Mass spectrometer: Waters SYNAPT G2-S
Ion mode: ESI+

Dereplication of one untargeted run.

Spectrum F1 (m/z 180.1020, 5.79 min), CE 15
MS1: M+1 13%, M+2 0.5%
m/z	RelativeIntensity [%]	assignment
105.0592	30.9
106.0658	29.8	C7H8N+ (loss of C3H6O2)
107.0719	8.7
110.0980	14.6
119.0731	13.0
120.0809	100.0	C8H10N+ (loss of C2H4O2)
121.0852	9.0
121.0896	11.7
124.0508	16.8
129.0695	8.1
132.1016	21.1
136.1130	14.5	C9H14N+ (loss of CO2)
137.0146	9.2
138.0682	11.9
141.9820	9.2
147.0703	8.7
150.9745	18.4
153.0699	24.4
162.0900	15.1
164.0694	18.4	C9H10NO2+ (loss of CH4)
178.0789	17.3
180.1028	30.9	C10H14NO2+ precursor
ID: The ion is C10H14NO2+. (p = 0.95)

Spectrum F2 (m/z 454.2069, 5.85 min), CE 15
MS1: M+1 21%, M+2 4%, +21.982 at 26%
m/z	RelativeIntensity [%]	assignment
112.0745	2.5
114.0633	1.6
123.0444	2.7
127.0976	2.2
128.0592	2.0
131.0464	2.2
141.0205	1.5
149.0602	5.6	C9H9O2+
168.1379	4.7	C10H18NO+
193.0861	4.6	C11H13O3+
241.0589	1.8
277.1676	1.7
277.1770	8.8
278.1747	100.0	C16H24NO3+
279.1584	5.9	C16H23O4+
279.1816	25.3	C13H27O6+
279.1934	12.0	C17H27O3+
280.1577	2.6
280.1793	2.8
280.1939	1.8
289.1861	1.8
381.7218	2.0
ID: C22H32NO9+; most likely C22H31NO9 as [M+H]+. No structure assigned. Class: Organooxygen compounds. (p = 0.92).
Candidates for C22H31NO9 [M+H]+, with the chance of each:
- O=C(O)C1OC(Oc2cc(CCCCC(=O)N3CCCCC3)ccc2O)C(O)C(O)C1O (in silico) 8%
- O=C(O)C1OC(Oc2ccc(CCCCC(=O)N3CCCCC3)cc2O)C(O)C(O)C1O (in silico) 8%
- not listed 84%

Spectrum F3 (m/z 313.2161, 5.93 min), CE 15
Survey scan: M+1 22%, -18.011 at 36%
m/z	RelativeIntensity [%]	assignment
105.0714	50.3	C8H9+
128.0626	79.2
129.0693	70.8	C10H9+
133.1011	35.8	C10H13+
141.0705	45.9	C11H9+
142.0764	36.5
143.0863	100.0	C11H11+
145.1012	36.5	C11H13+
153.0699	38.1	C12H9+
155.0844	37.1	C12H11+
157.1014	96.4	C12H13+
159.1161	61.0	C12H15+
169.1021	85.1	C13H13+
173.0972	35.8	C12H13O+
179.0847	38.4
181.1031	43.1
183.1169	35.0	C14H15+
197.1308	36.5
209.1321	50.3	C16H17+
254.2036	81.9
295.2062	55.1	C21H27O+ (loss of H2O)
313.2169	61.4	C21H29O2+ precursor
ID: The ion is C21H29O2+. Class: Steroids and steroid derivatives. (p = 1.00).
Candidates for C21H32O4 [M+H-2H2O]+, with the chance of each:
- 17alpha,21-Dihydroxypregnenolone, CC12CCC(O)CC1=CCC1C2CCC2(C)C1CCC2(O)C(=O)CO 30%
- CC12CC=CCC1CCC1C2C(O)CC2(C)C1CCC2(O)C(=O)CO 8%
- not listed 62%

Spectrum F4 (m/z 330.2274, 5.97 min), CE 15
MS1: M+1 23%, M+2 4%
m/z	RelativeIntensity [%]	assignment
103.0555	1.6
105.0690	2.2
107.0850	2.3
109.1017	100.0	C8H13+
110.1037	7.0
117.9692	1.8
127.1116	10.0	C8H15O+
129.0697	3.4
129.0780	1.7
133.0998	3.2
143.0835	1.8
144.1021	12.6	C7H14NO2+
149.0061	2.5
156.0943	1.8
171.1196	6.7
190.1298	2.4
196.1269	2.1
198.1326	2.4
219.1143	2.0
271.1525	1.6
272.1594	2.6
330.2278	45.7	C17H32NO5+ precursor
ID: The ion is C17H32NO5+. (p = 0.91)

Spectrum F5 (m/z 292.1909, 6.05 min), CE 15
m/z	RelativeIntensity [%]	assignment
103.0546	64.6	C8H7+
104.0575	7.7
105.0696	12.6	C8H9+
112.0752	47.9	C6H10NO+
122.0357	8.3
127.0951	8.8
131.0498	100.0	C9H7O+
133.0675	12.1
137.0608	52.8	C8H9O2+
140.1071	10.6	C8H14NO+
145.0627	7.6
147.0806	21.7	C10H11O+
163.0771	23.2
164.0796	9.2
168.1378	69.2	C10H18NO+
193.0871	8.1	C11H13O3+ (loss of C6H13N)
207.0986	10.0
207.1055	7.7
208.1056	15.0
218.7520	8.2
274.1816	11.6	C17H24NO2+ (loss of H2O)
292.1924	27.0	C17H26NO3+ precursor
ID: C17H26NO3+; most likely C17H25NO3 as [M+H]+. No structure assigned. (p = 0.94).
Candidates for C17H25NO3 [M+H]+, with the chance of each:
- COc1cc(CCCCC(=O)N2CCCCC2)ccc1O (in silico) 16%
- not listed 84%

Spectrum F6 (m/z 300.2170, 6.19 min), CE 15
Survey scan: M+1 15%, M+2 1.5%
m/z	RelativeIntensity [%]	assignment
103.0383	5.2	C4H7O3+
105.0694	3.1	C8H9+
111.1174	18.2	C8H15+
112.1195	4.6
119.0846	2.3	C9H11+
121.1014	18.8	C9H13+
122.1062	1.7
129.0796	8.4
139.1119	47.7	C9H15O+
140.1138	5.4
141.8378	2.5
143.8819	2.3
144.1023	50.1	C7H14NO2+
145.1005	2.2	C11H13+
145.1068	2.7
162.1143	1.9
171.0624	2.0
171.0678	3.1
241.0938	2.2
241.1429	30.1	C13H21O4+ (loss of C3H9N)
242.1461	9.3
300.2166	100.0	C16H30NO4+ precursor
ID: The ion is C16H30NO4+. Class: Fatty Acyls. (p = 1.00)

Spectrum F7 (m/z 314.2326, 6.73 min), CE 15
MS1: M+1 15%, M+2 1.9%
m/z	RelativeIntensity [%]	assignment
107.0858	7.8	C8H11+
109.0991	3.3
115.0556	2.3	C9H7+
129.0779	3.4
131.0905	3.9
133.8480	2.2
135.1162	9.9	C10H15+
144.1026	33.1	C7H14NO2+
145.1069	6.1
147.1284	3.0
153.1273	14.7	C10H17O+
157.0491	6.2	C7H9O4+
158.9284	2.2
162.1137	2.3	C7H16NO3+
168.1555	3.6
171.1385	9.8	C10H19O2+
172.1410	4.6
229.1240	3.0
255.1593	41.3	C14H23O4+ (loss of C3H9N)
256.1633	10.4
293.3007	2.1
314.2318	100.0	C17H32NO4+ precursor
ID: The ion is C17H32NO4+. Class: Fatty Acyls. (p = 1.00)

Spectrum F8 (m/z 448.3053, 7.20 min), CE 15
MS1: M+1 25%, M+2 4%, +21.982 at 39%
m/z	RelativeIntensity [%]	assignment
105.0703	9.8	C8H9+
119.0854	8.9	C9H11+
131.0861	8.0	C10H11+
145.1015	48.8	C11H13+
147.1172	9.5	C11H15+
149.1326	13.2	C11H17+
157.1015	8.2	C12H13+
159.1173	13.8	C12H15+
199.1485	19.3	C15H19+
201.1639	12.7	C15H21+
213.1638	12.5	C16H21+
215.1795	11.6	C16H23+
227.1798	10.2	C17H23+
309.2577	100.0	C23H33+
310.2610	25.7
319.2422	11.1	C24H31+
337.2527	26.5	C24H33O+
338.2570	7.7
355.2627	41.5	C24H35O2+ (loss of C2H7NO3)
356.2661	10.0
430.2936	11.0	C26H40NO4+ (loss of H2O)
448.3042	10.0	C26H42NO5+ precursor
ID: The ion is C26H42NO5+. Class: Steroids and steroid derivatives. (p = 1.00)

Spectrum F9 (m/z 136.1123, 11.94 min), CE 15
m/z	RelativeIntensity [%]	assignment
120.0809	100.0	C8H10N+ (loss of CH4)
121.0402	18.5
121.0894	20.7
122.0827	21.6
ID: The ion is C9H14N+. (p = 0.97)
